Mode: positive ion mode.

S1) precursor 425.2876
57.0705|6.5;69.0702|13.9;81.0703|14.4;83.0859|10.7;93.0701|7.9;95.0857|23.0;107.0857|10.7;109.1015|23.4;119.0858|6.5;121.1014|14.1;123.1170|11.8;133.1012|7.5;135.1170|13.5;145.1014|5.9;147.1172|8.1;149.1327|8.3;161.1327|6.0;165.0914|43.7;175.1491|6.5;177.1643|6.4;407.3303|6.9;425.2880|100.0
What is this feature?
Ion formula C22H42NaO6+; adduct and structure open. Another ion of the same compound would help confirm this. It comes off at 6.5 min.
Fragment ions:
425.2880: C22H42NaO6+ precursor
177.1643: C13H21+
175.1491: C13H19+
165.0914: C10H13O2+
161.1327: C12H17+
149.1327: C11H17+
147.1172: C11H15+
145.1014: C11H13+
135.1170: C10H15+
133.1012: C10H13+
123.1170: C9H15+
121.1014: C9H13+
119.0858: C9H11+
109.1015: C8H13+
107.0857: C8H11+
95.0857: C7H11+
93.0701: C7H9+
83.0859: C6H11+
81.0703: C6H9+
69.0702: C5H9+
57.0705: C4H9+

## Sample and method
Source: Homo sapiens
Instrument: Q Exactive
Preparation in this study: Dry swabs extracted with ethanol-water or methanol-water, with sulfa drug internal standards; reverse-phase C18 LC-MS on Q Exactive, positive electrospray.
This injection: extract: ethanol-water (9:1); clinical group: Staphylococcus aureus device infection; material: feces swab; method: C18 reverse phase, positive ESI, Q Exactive; treatment: bacteriophage therapy with antibiotics; time: day 5
Data set: Bacteriophage
Tags: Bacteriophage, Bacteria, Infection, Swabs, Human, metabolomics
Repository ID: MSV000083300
